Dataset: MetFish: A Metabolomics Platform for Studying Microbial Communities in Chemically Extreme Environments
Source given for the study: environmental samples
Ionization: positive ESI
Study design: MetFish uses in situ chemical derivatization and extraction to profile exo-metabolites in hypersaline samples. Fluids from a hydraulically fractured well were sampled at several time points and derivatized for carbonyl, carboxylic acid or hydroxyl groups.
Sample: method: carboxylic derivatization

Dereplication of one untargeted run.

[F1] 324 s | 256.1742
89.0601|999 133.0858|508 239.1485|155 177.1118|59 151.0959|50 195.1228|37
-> [M+NH4]+ of C10H22O6: pentaethylene glycol, OCCOCCOCCOCCOCCO. Class: Organooxygen compounds. Estimated probability 0.91.
Ranked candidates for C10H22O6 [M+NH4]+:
- 0.91 pentaethylene glycol, OCCOCCOCCOCCOCCO
- 0.09 none of these
Fragment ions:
- 239.1485: C10H23O6+ (loss of NH3)
- 177.1118: C8H17O4+ from *CCOCCOCCOCCO
- 151.0959: C6H15O4+ from *OCCOCCOCCO
- 133.0858: C6H13O3+ from *CCOCCOCCO
- 89.0601: C4H9O2+ from *CCOCCO

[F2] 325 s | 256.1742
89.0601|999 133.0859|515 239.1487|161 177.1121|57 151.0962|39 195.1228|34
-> [M+NH4]+ of C10H22O6: pentaethylene glycol, OCCOCCOCCOCCOCCO. Class: Organooxygen compounds. Estimated probability 0.91.
Ranked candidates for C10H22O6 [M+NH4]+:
- 0.91 pentaethylene glycol, OCCOCCOCCOCCOCCO
- 0.09 none of these
Fragment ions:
- 239.1487: C10H23O6+ (loss of NH3)
- 177.1121: C8H17O4+ from *CCOCCOCCOCCO
- 133.0859: C6H13O3+ from *CCOCCOCCO
- 89.0601: C4H9O2+ from *CCOCCO

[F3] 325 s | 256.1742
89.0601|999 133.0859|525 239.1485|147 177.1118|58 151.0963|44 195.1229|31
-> [M+NH4]+ of C10H22O6: pentaethylene glycol, OCCOCCOCCOCCOCCO. Class: Organooxygen compounds. Estimated probability 0.91.
Ranked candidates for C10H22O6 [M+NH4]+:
- 0.91 pentaethylene glycol, OCCOCCOCCOCCOCCO
- 0.09 none of these
Fragment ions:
- 239.1485: C10H23O6+ (loss of NH3)
- 177.1118: C8H17O4+ from *CCOCCOCCOCCO
- 151.0963: C6H15O4+ from *OCCOCCOCCO
- 133.0859: C6H13O3+ from *CCOCCOCCO
- 89.0601: C4H9O2+ from *CCOCCO

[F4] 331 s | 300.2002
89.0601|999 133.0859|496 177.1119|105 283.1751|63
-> [M+NH4]+ of C12H26O7: Hexaethylene glycol, OCCOCCOCCOCCOCCOCCO. Estimated probability 0.94.
Ranked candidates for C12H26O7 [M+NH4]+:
- 0.94 Hexaethylene glycol, OCCOCCOCCOCCOCCOCCO
- 0.06 none of these
Fragment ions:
- 283.1751: C12H27O7+ (loss of NH3)
- 133.0859: C6H13O3+ from *CCOCCOCCO
- 89.0601: C4H9O2+ from *CCOCCO

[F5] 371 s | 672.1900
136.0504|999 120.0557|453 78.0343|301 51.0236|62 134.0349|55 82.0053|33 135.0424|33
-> Formula C25H30FN7O14 ([M+H]+), rings plus double bonds: 14. No structure assigned.
Fragment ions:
- 136.0504: C6H6N3O+
- 134.0349: C6H4N3O+
- 120.0557: C6H6N3+

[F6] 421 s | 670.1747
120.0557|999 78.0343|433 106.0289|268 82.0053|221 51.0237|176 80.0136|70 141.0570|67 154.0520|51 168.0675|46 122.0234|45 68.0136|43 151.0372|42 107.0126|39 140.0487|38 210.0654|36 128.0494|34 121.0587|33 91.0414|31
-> Formula C25H28FN7O14 ([M+H]+), rings plus double bonds: 15. No structure assigned.
Fragment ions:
- 122.0234: C6H4NO2+
- 120.0557: C6H6N3+
- 106.0289: C6H4NO+

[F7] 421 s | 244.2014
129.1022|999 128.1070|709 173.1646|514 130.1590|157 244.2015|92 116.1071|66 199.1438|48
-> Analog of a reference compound (CC=C(C)C(=O)NCCCNCCCCNC=O); mass difference -12.0000, -C. That gives C12H25N3O2 ([M+H]+).
Fragment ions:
- 244.2015: C12H26N3O2+ (precursor)
- 199.1438: C10H19N2O2+ (loss of C2H7N)
- 173.1646: C9H21N2O+ (loss of C3H5NO)
- 129.1022: C6H13N2O+ (loss of C6H13NO)
- 128.1070: C7H14NO+ (loss of C5H12N2O)
- 116.1071: C6H14NO+ (loss of C6H12N2O)

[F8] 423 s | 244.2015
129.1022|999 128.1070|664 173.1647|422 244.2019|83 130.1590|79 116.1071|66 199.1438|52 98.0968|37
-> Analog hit: a known compound | CC=C(C)C(=O)NCCCNCCCCNC=O | [M+H]+ | delta -12.0000 | -C. Ion C12H26N3O2+, neutral C12H25N3O2.
Fragment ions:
- 244.2019: C12H26N3O2+ (precursor)
- 199.1438: C10H19N2O2+ (loss of C2H7N)
- 173.1647: C9H21N2O+ (loss of C3H5NO)
- 129.1022: C6H13N2O+ (loss of C6H13NO)
- 128.1070: C7H14NO+ (loss of C5H12N2O)
- 116.1071: C6H14NO+ (loss of C6H12N2O)
- 98.0968: C6H12N+ (loss of C6H14N2O2)
